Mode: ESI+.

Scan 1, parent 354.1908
119.0858|11.8 C9H11+
145.1010|10.6
157.1010|10.3 C12H13+
159.1169|13.5 C12H15+
173.0961|9.6 C12H13O+
173.1324|10.3 C13H17+
185.1326|12.2 C14H17+
199.1481|12.0 C15H19+
213.1273|12.3 C15H17O+
217.1224|12.2 C14H17O2+
227.1428|14.9 C16H19O+
229.1588|11.0 C16H21O+
231.1380|23.0 C15H19O2+
245.1536|28.6 C16H21O2+
255.1381|20.7 C17H19O2+ loss of CH9NO4
259.1331|17.3 C16H19O3+ loss of C2H9NO3
273.1484|52.5 C17H21O3+ loss of CH7NO3
277.1436|20.4 C16H21O4+ loss of C2H7NO2
291.1230|16.6 C16H19O5+ loss of C2H9NO
291.1591|54.2 C17H23O4+ loss of CH5NO2
301.1434|41.5 C18H21O4+ loss of 2 H2O + NH3
301.1797|9.9
319.1176|16.2
319.1542|100.0 C18H23O5+ loss of H2O + NH3
319.1904|19.2
337.1276|20.2
337.1646|83.3 C18H25O6+ loss of NH3
354.1933|14.5 C18H28NO6+ (precursor)
ID: C18H28NO6+; most likely C18H24O6 as [M+NH4]+. No structure assigned. RT 6.5 min.

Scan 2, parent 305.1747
83.0498|17.3 C5H7O+
107.0860|15.2 C8H11+
119.0858|15.3 C9H11+
123.0807|21.8 C8H11O+
133.1013|14.9
135.0804|19.4 C9H11O+
145.1013|15.8
157.1013|17.7 C12H13+
159.1168|19.5 C12H15+
161.0963|15.6 C11H13O+
171.1168|23.3 C13H15+
185.1326|16.9 C14H17+
187.1116|15.2 C13H15O+
199.1117|21.0 C14H15O+
203.1066|19.6 C13H15O2+
213.1273|19.9 C15H17O+ loss of C3H8O3
217.1223|17.8 C14H17O2+ loss of C4H8O2
227.1071|15.1 C15H15O2+ loss of C3H10O2
241.1226|17.9 C16H17O2+ loss of C2H8O2
241.1586|16.9 C17H21O+ loss of CH2O2 + H2O
245.1160|17.0
245.1533|25.0 C16H21O2+ loss of C2H4O2
259.1338|26.7 C16H19O3+ loss of C2H6O
259.1697|20.3 C17H23O2+ loss of CH2O2
269.1535|16.2 C18H21O2+ loss of 2 H2O
287.1295|29.7
287.1648|41.9 C18H23O3+ loss of H2O
305.1756|100.0 C18H25O4+ (precursor)
ID: Composition C18H25O4+; not identified further. RT 6.7 min.

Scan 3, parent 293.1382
95.0862|12.1 C7H11+
105.0703|12.4 C8H9+
107.0858|13.8 C8H11+
109.0654|12.2 C7H9O+
119.0857|20.0 C9H11+
131.0857|12.3 C10H11+
133.1012|14.9
139.0390|91.8 C7H7O3+
145.1013|18.6
151.0753|19.1 C9H11O2+
159.1169|25.8 C12H15+
161.0960|12.7 C11H13O+
171.1167|14.9 C13H15+
173.0962|16.0 C12H13O+
173.1324|15.3 C13H17+
187.1118|26.7 C13H15O+
197.0809|100.0 C10H13O4+ loss of C6H8O
201.1277|16.8 C14H17O+ loss of C2H4O4
205.1226|14.5 C13H17O2+ loss of C3H4O3
215.1068|17.9 C14H15O2+ loss of C2H6O3
229.1227|28.6 C15H17O2+ loss of CH2O2 + H2O
233.1169|23.2 C14H17O3+ loss of C2H4O2
247.1323|33.0
257.1173|16.7 C16H17O3+ loss of 2 H2O
257.1532|13.3
275.1279|38.2 C16H19O4+ loss of H2O
275.1642|20.0
293.1391|56.2 C16H21O5+ (precursor)
ID: Composition C16H21O5+; not identified further. RT 6.7 min.

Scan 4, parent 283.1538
95.0861|28.6 C7H11+
97.0653|37.2 C6H9O+
107.0859|59.0 C8H11+
111.0808|26.6 C7H11O+
113.0600|47.9 C6H9O2+
113.0964|66.8 C7H13O+
119.0858|20.8 C9H11+
121.1013|23.3 C9H13+
123.0807|29.4 C8H11O+
125.0963|37.8 C8H13O+
139.0391|18.6 C7H7O3+
145.1013|18.0
153.0911|20.4 C9H13O2+
155.1066|100.0 C9H15O2+
159.1169|18.7 C12H15+
163.1118|26.9 C11H15O+
165.0910|20.7 C10H13O2+
177.1272|20.9 C12H17O+
181.0860|91.6 C10H13O3+
181.1219|35.8 C11H17O2+
205.1223|38.6 C13H17O2+ loss of C2H6O3
207.1015|27.5 C12H15O3+ loss of C3H8O2
219.1377|27.7 C14H19O2+ loss of CH2O2 + H2O
223.1326|82.6 C13H19O3+ loss of C2H4O2
225.1121|41.9 C12H17O4+ loss of C3H6O
247.1331|30.8 C15H19O3+ loss of 2 H2O
265.1432|68.6 C15H21O4+ loss of H2O
283.1517|26.2 C15H23O5+ (precursor)
ID: C15H23O5+; most likely C15H22O5 as [M+H]+. No structure assigned. RT 6.5 min.

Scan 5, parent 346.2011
91.0548|1.4
93.0704|1.8
95.0860|25.0 C7H11+
105.0703|2.8 C8H9+
107.0859|1.4
109.1016|1.5
118.0501|9.2 C4H8NO3+
119.0494|3.4 C8H7O+
119.0858|1.4
121.0650|1.4
133.0649|3.9 C9H9O+
135.0806|3.1 C9H11O+
145.1011|1.7
155.0855|3.3 C12H11+
159.0804|1.2
159.1168|1.5
169.1012|14.0 C13H13+
173.0960|1.7
187.1119|1.5
201.1635|1.3
211.1481|9.2 C16H19+
229.1587|58.0 C16H21O+
231.1380|2.4 C15H19O2+
275.1646|1.2
302.1752|2.8 C18H24NO3+ loss of C2H4O
328.1554|2.1
328.1919|2.0
346.2014|100.0 C20H28NO4+ (precursor)
ID: Composition C20H28NO4+; not identified further. RT 6.4 min.

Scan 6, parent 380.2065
107.0859|11.4 C8H11+
119.0858|10.4 C9H11+
161.0964|10.0 C11H13O+
171.1169|11.3 C13H15+
173.0960|10.6 C12H13O+
185.1325|10.2 C14H17+
215.1070|10.8 C14H15O2+
239.1430|11.8 C17H19O+
243.1379|12.2 C16H19O2+
253.1592|10.0 C18H21O+
255.1386|10.4 C17H19O2+
257.1537|16.3 C17H21O2+
271.1334|11.5 C17H19O3+
271.1693|19.7 C18H23O2+
281.1538|19.4 C19H21O2+ loss of CH9NO4
285.1487|19.0 C18H21O3+ loss of C2H9NO3
299.1281|17.8 C18H19O4+ loss of C2H11NO2
299.1641|44.5 C19H23O3+ loss of CH7NO3
303.1590|17.3 C18H23O4+ loss of C2H7NO2
317.1383|29.1 C18H21O5+ loss of C2H9NO
317.1749|42.7 C19H25O4+ loss of CH5NO2
327.1222|12.3
327.1593|43.6 C20H23O4+ loss of 2 H2O + NH3
345.1326|32.2
345.1700|100.0 C20H25O5+ loss of H2O + NH3
363.1426|44.0
363.1807|78.6 C20H27O6+ loss of NH3
380.2111|23.9 C20H30NO6+ (precursor)
ID: C20H30NO6+; most likely C20H26O6 as [M+NH4]+. No structure assigned. RT 6.7 min.

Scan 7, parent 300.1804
95.0860|9.5 C7H11+
97.0653|14.9 C6H9O+
107.0859|9.6 C8H11+
111.0808|5.1 C7H11O+
113.0601|10.3 C6H9O2+
113.0964|28.6 C7H13O+
123.0807|5.5 C8H11O+
125.0963|5.8 C8H13O+
137.0962|5.4 C9H13O+
139.0392|3.6
153.0910|5.1 C9H13O2+
155.1067|97.8 C9H15O2+
163.1119|4.6 C11H15O+
165.0911|4.8 C10H13O2+
177.1276|4.0 C12H17O+
179.1066|4.2 C11H15O2+
181.0860|24.8 C10H13O3+
181.1221|10.1 C11H17O2+
189.0913|3.8
195.1381|4.1 C12H19O2+
205.1225|9.3 C13H17O2+ loss of C2H9NO3
207.1018|9.6 C12H15O3+ loss of C3H11NO2
219.1380|5.4 C14H19O2+ loss of CH7NO3
223.1329|38.5 C13H19O3+ loss of C2H7NO2
225.1122|27.1 C12H17O4+ loss of C3H9NO
247.1329|10.1 C15H19O3+ loss of 2 H2O + NH3
265.1434|43.9 C15H21O4+ loss of H2O + NH3
283.1539|100.0 C15H23O5+ loss of NH3
ID: C15H26NO5+; most likely C15H22O5 as [M+NH4]+. No structure assigned. RT 6.5 min.

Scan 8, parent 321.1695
109.0652|20.5 C7H9O+
119.0858|23.9 C9H11+
131.0855|21.8 C10H11+
133.1014|23.3
145.1012|26.9
157.1015|29.2 C12H13+
159.1168|24.4 C12H15+
171.1170|24.2 C13H15+
173.0962|26.7 C12H13O+
173.1329|21.4 C13H17+
175.1118|22.7 C12H15O+
185.1326|20.1 C14H17+
187.1119|29.9 C13H15O+
201.0909|20.2 C13H13O2+
215.1072|27.4 C14H15O2+
215.1432|28.1 C15H19O+
229.1228|29.0 C15H17O2+ loss of C3H8O3
229.1584|20.3 C16H21O+ loss of C2H4O4
243.1381|34.6 C16H19O2+ loss of C2H6O3
257.1179|28.6 C16H17O3+ loss of C2H8O2
257.1541|52.9 C17H21O2+ loss of CH2O2 + H2O
261.1483|30.4 C16H21O3+ loss of C2H4O2
275.1285|33.1 C16H19O4+ loss of C2H6O
275.1648|41.0 C17H23O3+ loss of CH2O2
285.1490|42.6 C18H21O3+ loss of 2 H2O
303.1235|35.8
303.1596|86.5 C18H23O4+ loss of H2O
321.1707|100.0 C18H25O5+ (precursor)
ID: C18H25O5+; most likely C18H24O5 as [M+H]+. No structure assigned. RT 6.4 min.

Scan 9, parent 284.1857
93.0704|13.6 C7H9+
95.0860|7.7 C7H11+
99.0809|12.5 C6H11O+
107.0859|5.6 C8H11+
109.0652|8.6 C7H9O+
109.1015|22.6 C8H13+
111.0444|50.5 C6H7O2+
119.0857|5.7 C9H11+
121.1014|14.4 C9H13+
133.1012|4.8
135.1169|5.8 C10H15+
145.1011|11.1
147.1169|5.9 C11H15+
155.1067|6.5 C9H15O2+
161.1325|10.3 C12H17+
163.1118|8.4 C11H15O+
173.0961|24.1 C12H13O+
181.1223|18.4 C11H17O2+
183.1017|4.9 C10H15O3+
189.1274|13.8 C13H17O+ loss of C2H9NO3
191.1066|29.9 C12H15O2+ loss of C3H11NO2
207.1380|23.5 C13H19O2+ loss of C2H7NO2
209.1172|100.0 C12H17O3+ loss of C3H9NO
213.1269|4.7
231.1380|6.2 C15H19O2+ loss of 2 H2O + NH3
249.1484|26.4 C15H21O3+ loss of H2O + NH3
267.1239|4.7
267.1589|47.3 C15H23O4+ loss of NH3
ID: Composition C15H26NO4+; not identified further. RT 6.6 min.

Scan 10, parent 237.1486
93.0704|3.7 C7H9+
99.0445|3.3 C5H7O2+
107.0859|3.0 C8H11+
109.0652|4.4 C7H9O+
119.0858|2.8 C9H11+
121.0651|5.4 C8H9O+
121.1014|3.1 C9H13+
123.0807|4.4 C8H11O+
131.0856|3.9 C10H11+
133.1013|3.9
135.0805|5.8 C9H11O+
135.1169|2.2 C10H15+
137.0598|5.3 C8H9O2+
139.0755|5.1 C8H11O2+ loss of C6H10O
149.0962|2.4 C10H13O+ loss of C4H8O2
151.0754|2.6 C9H11O2+ loss of C5H10O
153.0909|2.7 C9H13O2+ loss of C5H8O
159.1169|25.3 C12H15+ loss of C2H6O3
161.0961|3.0 C11H13O+ loss of C3H8O2
163.0753|8.4 C10H11O2+ loss of C4H10O
173.1326|3.6 C13H17+ loss of CH2O2 + H2O
177.0914|2.8 C11H13O2+ loss of C3H8O
177.1274|8.6 C12H17O+ loss of C2H4O2
181.0860|13.9 C10H13O3+ loss of C4H8
191.1066|2.7 C12H15O2+ loss of C2H6O
191.1432|2.8 C13H19O+ loss of CH2O2
219.1379|10.0 C14H19O2+ loss of H2O
237.1485|100.0 C14H21O3+ (precursor)
ID: C14H21O3+; most likely C14H20O3 as [M+H]+. No structure assigned. RT 6.6 min.

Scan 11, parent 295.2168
91.0547|12.0 C7H7+
105.0704|1.0 C8H9+
107.0858|1.2 C8H11+
109.0652|0.8
111.0920|2.5 C6H11N2+
117.0701|12.6 C9H9+
119.0857|1.1 C9H11+
121.1015|1.0 C9H13+
133.1011|1.2
134.0965|2.9 C9H12N+
145.1012|1.0
148.1120|21.6 C10H14N+
149.0959|0.9
161.0961|1.0
162.1275|1.5 C11H16N+
171.1166|1.0 C13H15+
175.1118|1.1
189.0908|1.0
189.1272|1.2
202.1463|6.3 C13H18N2+•
203.1559|4.0
217.1223|1.5
231.1380|2.4
235.1322|1.1
249.1482|2.1
259.1331|1.9
277.1436|3.1
295.2169|100.0 C20H27N2+ (precursor)
ID: Composition C20H27N2+; not identified further. RT 6.7 min.

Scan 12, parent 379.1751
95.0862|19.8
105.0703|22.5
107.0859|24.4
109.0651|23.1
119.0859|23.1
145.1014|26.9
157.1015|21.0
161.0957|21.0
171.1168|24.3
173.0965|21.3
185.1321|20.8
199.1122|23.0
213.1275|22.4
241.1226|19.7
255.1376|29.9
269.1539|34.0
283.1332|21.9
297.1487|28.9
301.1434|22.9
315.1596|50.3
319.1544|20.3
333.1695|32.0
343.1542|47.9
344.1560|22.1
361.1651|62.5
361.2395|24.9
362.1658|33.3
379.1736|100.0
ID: No confident match or formula. RT 6.7 min.

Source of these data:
Source given for the study: environmental samples
MS platform: Q Exactive
Preparation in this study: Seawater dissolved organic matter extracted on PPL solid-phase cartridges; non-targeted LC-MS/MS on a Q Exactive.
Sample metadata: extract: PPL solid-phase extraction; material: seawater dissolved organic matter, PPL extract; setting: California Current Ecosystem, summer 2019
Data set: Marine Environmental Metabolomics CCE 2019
